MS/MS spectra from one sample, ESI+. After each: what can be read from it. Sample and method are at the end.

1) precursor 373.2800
trace (up to 5%)	72.081 [C4H10N+] 227.176 [C12H23N2O2+]
minor (5 to 20%)	70.065 [C4H8N+] 129.102 [C6H13N2O+] 199.180 [C11H23N2O+] 260.195
major (20 to 50%)	84.081 [C5H10N+] 130.086 [C6H12NO2+] 147.113 [C6H15N2O2+]
dominant (over 50%)	86.096 [C5H12N+] 373.280 [precursor]
Assignment: Neutral formula C18H36N4O4 ([M+H]+); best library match isoleucylisoleucyllysine, SMILES C(C)(CC)C(N)C(=O)NC(C(=O)NC(CCCCN)C(=O)O)C(C)CC. Regioisomers cannot be ruled out by MS2. tR 171 s.

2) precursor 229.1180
trace (up to 5%)	72.081 81.070 84.080 183.076
minor (5 to 20%)	86.060 [C4H8NO+] 86.096 [C5H12N+] 114.055 [C5H8NO2+] 229.118 [precursor]
major (20 to 50%)	116.071 [C5H10NO2+]
dominant (over 50%)	70.065 [C4H8N+] 184.097 [C9H14NO3+] 212.091 [C10H14NO4+]
Assignment: Ion C10H17N2O4+, likely [M+H]+ of C10H16N2O4; structure open. Class: Carboxylic acids and derivatives. Confidence 0.98. tR 161 s.
Candidates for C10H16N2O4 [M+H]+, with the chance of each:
  0.21 NC(=O)CCCC(=O)N1CCCC1C(=O)O (in silico)
  0.79 none of these

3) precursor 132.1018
trace (up to 5%)	117.057 132.102 [precursor]
minor (5 to 20%)	69.070 [C5H9+] 72.937 90.948 113.963
dominant (over 50%)	86.096 [C5H12N+]
Assignment: Composition C6H14NO2+; not identified further. Possibly formed in the source. Confidence 1.00. tR 170 s.

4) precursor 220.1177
trace (up to 5%)	73.028 [C3H5O2+]
minor (5 to 20%)	57.070 [C4H9+] 59.049 [C3H7O+] 67.054 [C5H7+] 69.070 [C5H9+] 70.029 [C3H4NO+] 72.044 [C3H6NO+] 85.065 [C5H9O+] 95.049 [C6H7O+] 98.023 [C4H4NO2+] 103.075 [C5H11O2+ (*C(O)C(C)(C)CO)] 116.034 [C4H6NO3+ (*C(=O)NCCC(=O)O)] 124.075 [C7H10NO+] 142.086 [C7H12NO2+]
major (20 to 50%)	184.096 [C9H14NO3+] 202.107 [C9H16NO4+] 220.117 [precursor]
dominant (over 50%)	90.055 [C3H8NO2+]
Assignment: Putatively pantothenic acid (C9H17NO5, [M+H]+): CC(C)(CO)C(O)C(=O)NCCC(=O)O. tR 167 s.

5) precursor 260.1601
trace (up to 5%)	69.070 83.060 [C4H7N2+] 123.837 200.091 203.139 242.101 243.134
minor (5 to 20%)	84.044 [C4H6NO+] 129.065 [C5H9N2O2+] 129.102 [C6H13N2O+] 130.086 [C6H12NO2+] 143.117 [C7H15N2O+] 147.113 [C6H15N2O2+] 242.149 [C11H20N3O3+]
major (20 to 50%)	84.081 [C5H10N+] 101.071 [C4H9N2O+] 132.102 [C6H14NO2+]
dominant (over 50%)	86.096 [C5H12N+]
Assignment: Ion C11H22N3O4+, likely [M+H]+ of C11H21N3O4; structure open. Confidence 0.97. tR 169 s.

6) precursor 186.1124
minor (5 to 20%)	72.044 [C3H6NO+] 84.044 [C4H6NO+] 98.060 [C5H8NO+] 101.023 [C4H5O3+] 113.964 118.050 [C4H8NO3+] 126.091 [C7H12NO+] 130.050 [C5H8NO3+] 138.055 [C7H8NO2+] 140.070 [C7H10NO2+] 140.107 [C8H14NO+] 144.065 [C6H10NO3+] 168.065 168.102 [C9H14NO2+]
major (20 to 50%)	126.055 [C6H8NO2+]
dominant (over 50%)	69.070 [C5H9+] 100.039 [C4H6NO2+] 186.112 [precursor]
Assignment: Composition C9H16NO3+; not identified further. Confidence 0.99. tR 165 s.

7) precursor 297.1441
trace (up to 5%)	70.065 [C4H8N+] 81.060 96.044 [C5H6NO+] 211.144 [C11H19N2O2+] 279.133 [C14H19N2O4+]
minor (5 to 20%)	84.081 [C5H10N+] 86.096 [C5H12N+] 122.071 126.055 [C6H8NO2+] 164.070 [C9H10NO2+] 194.117 [C11H16NO2+] 210.112 [C11H16NO3+] 255.133 [C12H19N2O4+]
dominant (over 50%)	192.101 [C11H14NO2+] 297.144 [precursor]
Assignment: Ion C14H21N2O5+, likely [M+H]+ of C14H20N2O5; structure open. Confidence 0.97. tR 169 s.
Candidates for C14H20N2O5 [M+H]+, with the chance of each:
  0.07 CC(=O)NC(CCCCn1cc(O)c(=O)cc1C)C(=O)O (in silico)
  0.05 CC(=O)NC(CCCCn1ccc(=O)c(O)c1C)C(=O)O (in silico)
  0.04 CC(=O)NC(CCCCNCC(=O)c1ccco1)C(=O)O (in silico)
  0.84 none of these

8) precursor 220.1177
trace (up to 5%)	67.054 [C5H7+] 69.070 [C5H9+] 73.028 [C3H5O2+]
minor (5 to 20%)	57.070 [C4H9+] 59.049 [C3H7O+] 70.029 [C3H4NO+] 72.044 [C3H6NO+] 85.065 [C5H9O+] 95.049 [C6H7O+] 98.023 [C4H4NO2+] 103.075 [C5H11O2+ (*C(O)C(C)(C)CO)] 116.034 [C4H6NO3+ (*C(=O)NCCC(=O)O)] 124.075 [C7H10NO+] 142.086 [C7H12NO2+] 184.096 [C9H14NO3+]
major (20 to 50%)	202.107 [C9H16NO4+] 220.117 [precursor]
dominant (over 50%)	90.055 [C3H8NO2+]
Assignment: [M+H]+ of pantothenic acid (C9H17NO5); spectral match. CC(C)(CO)C(O)C(=O)NCCC(=O)O Regioisomers cannot be ruled out by MS2. tR 163 s.

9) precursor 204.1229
minor (5 to 20%)	73.065 [C4H9O+] 84.044 [C4H6NO+] 84.081 [C5H10N+] 85.064 [C5H9O+] 100.076 [C5H10NO+] 101.023 [C4H5O3+] 126.055 [C6H8NO2+] 130.050 [C5H8NO3+] 138.055 [C7H8NO2+] 158.117 [C8H16NO2+]
major (20 to 50%)	72.044 [C3H6NO+] 90.055 [C3H8NO2+] 168.101 [C9H14NO2+] 204.122 [precursor]
dominant (over 50%)	69.070 [C5H9+] 86.096 [C5H12N+] 100.039 [C4H6NO2+] 186.112 [C9H16NO3+]
Assignment: Composition C9H18NO4+; not identified further. Confidence 1.00. tR 162 s.

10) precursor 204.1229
trace (up to 5%)	55.018 [C3H3O+]
minor (5 to 20%)	72.044 [C3H6NO+] 84.044 [C4H6NO+] 90.055 [C3H8NO2+] 118.049 [C4H8NO3+] 126.055 [C6H8NO2+] 130.049 [C5H8NO3+] 138.055 [C7H8NO2+] 144.066 [C6H10NO3+] 158.060 168.102 [C9H14NO2+] 176.071 204.122 [precursor]
major (20 to 50%)	86.096 [C5H12N+] 101.023 [C4H5O3+]
dominant (over 50%)	69.070 [C5H9+] 100.039 [C4H6NO2+] 186.112 [C9H16NO3+]
Assignment: Composition C9H18NO4+; not identified further. Confidence 1.00. tR 170 s.

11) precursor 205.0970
trace (up to 5%)	74.023 [C2H4NO2+] 115.054 [C9H7+] 117.070 [C9H9+] 130.065 [C9H8N+ indolylmethyl (quinolinium)] 142.065 [C10H8N+] 205.097 [precursor]
minor (5 to 20%)	132.081 [C9H10N+ (*Cc1c[nH]c2ccccc12)] 143.073 159.091 [C10H11N2+ tryptophan immonium] 170.060 [C11H8NO+]
major (20 to 50%)	118.065 [C8H8N+ (*c1c[nH]c2ccccc12)] 144.081 [C10H10N+]
dominant (over 50%)	146.060 [C9H8NO+] 188.070 [C11H10NO2+]
Assignment: Tryptophan, C11H12N2O2, [M+H]+, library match (level 2). SMILES NC(Cc1c[nH]c2ccccc12)C(=O)O Isomers are not excluded. tR 169 s.

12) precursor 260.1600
trace (up to 5%)	55.054 70.065 [C4H8N+] 137.180 147.077 242.082
minor (5 to 20%)	83.060 [C4H7N2+] 84.044 [C4H6NO+] 129.102 [C6H13N2O+] 130.086 [C6H12NO2+] 143.118 [C7H15N2O+] 147.113 [C6H15N2O2+] 171.113 [C8H15N2O2+] 242.149 [C11H20N3O3+]
major (20 to 50%)	84.081 [C5H10N+] 101.071 [C4H9N2O+] 129.066 [C5H9N2O2+] 132.102 [C6H14NO2+]
dominant (over 50%)	86.096 [C5H12N+]
Assignment: Ion C11H22N3O4+, likely [M+H]+ of C11H21N3O4; structure open. Confidence 0.95. tR 165 s.
Candidates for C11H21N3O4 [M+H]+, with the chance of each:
  0.13 Gln-Ile, CCC(C)C(NC(=O)C(N)CCC(N)=O)C(=O)O
  0.04 Gln-Leu, CC(C)CC(NC(=O)C(N)CCC(N)=O)C(=O)O
  0.83 none of these

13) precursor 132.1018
trace (up to 5%)	108.958 113.963 132.102 [precursor]
minor (5 to 20%)	69.070 [C5H9+] 72.937 90.947
dominant (over 50%)	86.096 [C5H12N+]
Assignment: Composition C6H14NO2+; not identified further. Class: Carboxylic acids and derivatives. Possibly formed in the source. Confidence 1.00. tR 166 s.

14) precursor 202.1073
trace (up to 5%)	108.044 [C6H6NO+] 109.909 112.039 [C5H6NO2+]
minor (5 to 20%)	81.070 [C6H9+] 86.096 [C5H12N+] 87.044 [C4H7O2+] 98.023 [C4H4NO2+] 99.080 [C6H11O+] 112.076 [C6H10NO+] 138.091 [C8H12NO+] 156.138
major (20 to 50%)	114.055 [C5H8NO2+] 156.102 [C8H14NO2+] 184.097 [C9H14NO3+] 202.108 [precursor]
dominant (over 50%)	70.065 [C4H8N+] 116.070 [C5H10NO2+]
Assignment: Composition C9H16NO4+; not identified further. Confidence 1.00. tR 170 s.

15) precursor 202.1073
trace (up to 5%)	67.054 69.033 [C4H5O+] 76.039 86.096 95.049 116.034 124.075 [C7H10NO+] 166.086 [C9H12NO2+]
minor (5 to 20%)	81.070 87.044 [C4H7O2+] 138.091 [C8H12NO+] 156.975
major (20 to 50%)	114.055 [C5H8NO2+] 156.102 [C8H14NO2+] 184.097 [C9H14NO3+] 202.107 [precursor]
dominant (over 50%)	70.065 [C4H8N+] 116.070 [C5H10NO2+]
Assignment: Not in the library, but it fragments like 3-hydroxypentanoyl proline (CCC(O)CC(=O)N1CCCC1C(=O)O) offset by -14.0157 = -CH2. Formula C9H15NO4, [M+H]+. Reads as one CH2 fewer (demethylated form or lower homolog). The formula is firmer than the structure. tR 162 s.

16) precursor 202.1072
trace (up to 5%)	112.075 [C6H10NO+]
minor (5 to 20%)	69.033 [C4H5O+] 69.070 76.039 81.070 86.096 87.044 [C4H7O2+] 92.957 97.028 98.023 127.075 138.091 [C8H12NO+] 156.102 [C8H14NO2+]
major (20 to 50%)	114.055 [C5H8NO2+] 184.096 [C9H14NO3+] 202.107 [precursor]
dominant (over 50%)	70.065 [C4H8N+] 116.070 [C5H10NO2+]
Assignment: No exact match. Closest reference: 3-hydroxypentanoyl proline, CCC(O)CC(=O)N1CCCC1C(=O)O ([M+H]+ 216.1230), shifted by -14.0157 (-CH2). That gives C9H15NO4 ([M+H]+). Probably one CH2 fewer (demethylated form or lower homolog); the site is not known. The link is tentative. tR 166 s.

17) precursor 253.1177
trace (up to 5%)	67.054 91.054 105.069 [C8H9+] 131.049 [C9H7O+] 162.091 [C10H12NO+]
minor (5 to 20%)	207.112 [C11H15N2O2+] 235.107 [C12H15N2O3+]
major (20 to 50%)	253.117 [precursor]
dominant (over 50%)	60.044 [C2H6NO+] 120.081 [C8H10N+] 166.086 [C9H12NO2+]
Assignment: Formula C12H16N2O4, ion [M+H]+. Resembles Ser-phe (NC(CO)C(=O)NC(Cc1ccccc1)C(=O)O) but not peak for peak; possibly an isomer. tR 170 s.

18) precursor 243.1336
trace (up to 5%)	69.070 [C5H9+]
minor (5 to 20%)	67.084 70.065 [C4H8N+] 72.937 84.081 [C5H10N+] 165.090 201.123
major (20 to 50%)	132.102 [C6H14NO2+] 138.091 [C8H12NO+] 197.128 [C10H17N2O2+] 243.133 [precursor]
dominant (over 50%)	84.044 [C4H6NO+] 86.096 [C5H12N+]
Assignment: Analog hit: Pyroglutamylvaline | CC(C)C(NC(=O)C1CCC(=O)N1)C(=O)O | [M+H]+ | delta +14.0157 | +CH2. Likely C11H18N2O4, observed as [M+H]+. Reads as one more CH2 (methylated form or homolog). The scaffold is a hypothesis. tR 162 s.

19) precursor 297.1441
trace (up to 5%)	66.959 69.070 70.065 76.973 80.933 86.096 [C5H12N+] 96.051 138.055 [C7H8NO2+] 279.134 [C14H19N2O4+]
minor (5 to 20%)	84.080 [C5H10N+] 122.071 164.070 [C9H10NO2+] 194.117 [C11H16NO2+] 255.134 [C12H19N2O4+]
major (20 to 50%)	126.055 [C6H8NO2+] 210.112 [C11H16NO3+]
dominant (over 50%)	192.101 [C11H14NO2+] 297.144 [precursor]
Assignment: Ion C14H21N2O5+, likely [M+H]+ of C14H20N2O5; structure open. Confidence 0.97. tR 163 s.
Candidates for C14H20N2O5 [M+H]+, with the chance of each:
  0.07 CC(=O)NC(CCCCn1cc(O)c(=O)cc1C)C(=O)O (in silico)
  0.05 CC(=O)NC(CCCCn1ccc(=O)c(O)c1C)C(=O)O (in silico)
  0.04 CC(=O)NC(CCCCNCC(=O)c1ccco1)C(=O)O (in silico)
  0.84 none of these

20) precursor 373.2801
trace (up to 5%)	70.065 [C4H8N+] 72.080 [C4H10N+] 227.175 [C12H23N2O2+]
minor (5 to 20%)	129.102 [C6H13N2O+] 199.180 [C11H23N2O+] 260.196 [C12H26N3O3+]
major (20 to 50%)	84.081 [C5H10N+] 130.086 [C6H12NO2+] 147.112 [C6H15N2O2+] 373.280 [precursor]
dominant (over 50%)	86.096 [C5H12N+]
Assignment: Putatively isoleucylisoleucyllysine (C18H36N4O4, [M+H]+): N(C(=O)C(N)C(C)CC)C(C(=O)NC(CCCCN)C(=O)O)C(C)CC A positional isomer or stereoisomer could give the same spectrum. tR 164 s.

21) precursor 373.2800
trace (up to 5%)	70.065 [C4H8N+] 227.175 [C12H23N2O2+]
minor (5 to 20%)	129.102 [C6H13N2O+] 199.180 [C11H23N2O+] 260.196 [C12H26N3O3+]
major (20 to 50%)	84.081 [C5H10N+] 130.086 [C6H12NO2+] 147.113 [C6H15N2O2+] 373.280 [precursor]
dominant (over 50%)	86.096 [C5H12N+]
Assignment: Putatively isoleucylisoleucyllysine (C18H36N4O4, [M+H]+): CCC(C)C(N)C(=O)NC(C(=O)NC(CCCCN)C(=O)O)C(C)CC No standard was run, so an isomer is possible. tR 168 s.

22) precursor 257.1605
trace (up to 5%)	82.065 151.123
minor (5 to 20%)	55.054 [C4H7+] 100.076 [C5H10NO+] 114.055 [C5H8NO2+] 142.097 [C6H12N3O+] 160.108 [C6H14N3O2+]
major (20 to 50%)	70.065 [C4H8N+] 116.070 [C5H10NO2+] 197.128 [C10H17N2O2+]
dominant (over 50%)	198.112 [C10H16NO3+] 257.160 [precursor]
Assignment: Ion C11H21N4O3+, likely [M+H]+ of C11H20N4O3; structure open. Class: Carboxylic acids and derivatives. Confidence 1.00. tR 162 s.
Candidates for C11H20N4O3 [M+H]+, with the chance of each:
  0.20 N=C(N)NCCCCC(=O)N1CCCC1C(=O)O (in silico)
  0.80 none of these

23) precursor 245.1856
trace (up to 5%)	70.065 [C4H8N+] 83.049 100.075 101.060 111.044 120.080 140.106 [C8H14NO+] 182.153
minor (5 to 20%)	55.054 [C4H7+] 83.085 [C6H11+] 84.080 [C5H10N+] 86.096 [C5H12N+] 117.138 209.163 227.174
dominant (over 50%)	100.112 [C6H14N+] 245.185 [precursor]
Assignment: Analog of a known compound (CCC=CCCCNCC(=O)NC(C(=O)O)C(C)C); mass difference -26.0157, -C2H2. So [M+H]+ of C12H24N2O3. The scaffold is a hypothesis. tR 168 s.

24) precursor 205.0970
trace (up to 5%)	115.054 [C9H7+] 117.069 [C9H9+] 130.065 [C9H8N+ indolylmethyl (quinolinium)] 142.065 [C10H8N+] 205.097 [precursor]
minor (5 to 20%)	132.081 [C9H10N+ (*Cc1c[nH]c2ccccc12)] 143.073 159.091 [C10H11N2+ tryptophan immonium] 170.060 [C11H8NO+]
major (20 to 50%)	118.065 [C8H8N+ (*c1c[nH]c2ccccc12)] 144.081 [C10H10N+]
dominant (over 50%)	146.060 [C9H8NO+] 188.070 [C11H10NO2+]
Assignment: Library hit: Tryptophan; C11H12N2O2; [M+H]+; NC(Cc1c[nH]c2ccccc12)C(=O)O. A positional isomer or stereoisomer could give the same spectrum. tR 162 s.

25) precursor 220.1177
trace (up to 5%)	192.029
minor (5 to 20%)	57.070 [C4H9+] 59.049 [C3H7O+] 67.054 [C5H7+] 69.070 [C5H9+] 70.029 [C3H4NO+] 72.044 [C3H6NO+] 85.065 [C5H9O+] 95.049 [C6H7O+] 98.023 [C4H4NO2+] 103.075 [C5H11O2+ (*C(O)C(C)(C)CO)] 116.034 [C4H6NO3+ (*C(=O)NCCC(=O)O)] 124.075 [C7H10NO+] 142.086 [C7H12NO2+]
major (20 to 50%)	184.097 [C9H14NO3+] 202.107 [C9H16NO4+] 220.117 [precursor]
dominant (over 50%)	90.055 [C3H8NO2+]
Assignment: pantothenic acid, C9H17NO5, [M+H]+, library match (level 2). SMILES CC(C)(CO)C(O)C(=O)NCCC(=O)O. tR 171 s.

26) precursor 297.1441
trace (up to 5%)	54.947 69.070 [C5H9+] 70.065 [C4H8N+] 82.065 [C5H8N+] 99.927 120.081 [C8H10N+] 122.071 138.054
minor (5 to 20%)	84.080 [C5H10N+] 86.096 [C5H12N+] 164.071 [C9H10NO2+] 194.117 [C11H16NO2+] 210.112 [C11H16NO3+] 255.133 [C12H19N2O4+]
major (20 to 50%)	126.055 [C6H8NO2+]
dominant (over 50%)	192.101 [C11H14NO2+] 297.144 [precursor]
Assignment: Ion C14H21N2O5+, likely [M+H]+ of C14H20N2O5; structure open. Confidence 0.97. tR 173 s.
Candidates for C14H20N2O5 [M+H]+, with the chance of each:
  0.07 CC(=O)NC(CCCCn1cc(O)c(=O)cc1C)C(=O)O (in silico)
  0.05 CC(=O)NC(CCCCn1ccc(=O)c(O)c1C)C(=O)O (in silico)
  0.04 CC(=O)NC(CCCCNCC(=O)c1ccco1)C(=O)O (in silico)
  0.84 none of these

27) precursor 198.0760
trace (up to 5%)	55.054 [C4H7+] 84.986
minor (5 to 20%)	55.018 [C3H3O+] 81.070 [C6H9+] 95.085 [C7H11+] 114.055 [C5H8NO2+] 116.070 [C5H10NO2+] 124.076 [C7H10NO+] 126.955 152.070 [C8H10NO2+] 170.081 [C8H12NO3+]
major (20 to 50%)	70.065 [C4H8N+]
dominant (over 50%)	198.076 [precursor]
Assignment: Composition C9H12NO4+; not identified further. Class: Carboxylic acids and derivatives. Confidence 1.00. tR 165 s.

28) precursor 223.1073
trace (up to 5%)	58.065 [C3H8N+] 103.054 [C8H7+] 120.052 131.049 [C9H7O+] 223.110
minor (5 to 20%)	177.102 [C10H13N2O+]
major (20 to 50%)	166.086 [C9H12NO2+ (*NC(Cc1ccccc1)C(=O)O)]
dominant (over 50%)	120.081 [C8H10N+ phenylalanine immonium]
Assignment: [M+H]+ of Glycyl-L-phenylalanine (C11H14N2O3); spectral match. NCC(=O)NC(Cc1ccccc1)C(=O)O. tR 164 s.

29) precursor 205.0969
trace (up to 5%)	74.023 [C2H4NO2+] 115.054 [C9H7+] 117.070 [C9H9+] 130.065 [C9H8N+ indolylmethyl (quinolinium)] 142.065 [C10H8N+] 205.097 [precursor]
minor (5 to 20%)	132.081 [C9H10N+ (*Cc1c[nH]c2ccccc12)] 143.073 159.091 [C10H11N2+ tryptophan immonium] 170.060 [C11H8NO+]
major (20 to 50%)	118.065 [C8H8N+ (*c1c[nH]c2ccccc12)] 144.080 [C10H10N+]
dominant (over 50%)	146.060 [C9H8NO+] 188.070 [C11H10NO2+]
Assignment: [M+H]+, C11H12N2O2, NC(Cc1c[nH]c2ccccc12)C(=O)O, Tryptophan [level 2] Isomers are not excluded. tR 166 s.

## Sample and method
Organism: Mus musculus
Acquired on: Q Exactive
Preparation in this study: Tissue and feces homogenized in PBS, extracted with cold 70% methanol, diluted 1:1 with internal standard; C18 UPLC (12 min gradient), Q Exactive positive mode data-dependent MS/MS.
Genotype: wild type
Extract: 70% methanol
Material: feces
Project: BAAT knockout mouse metabolome
MassIVE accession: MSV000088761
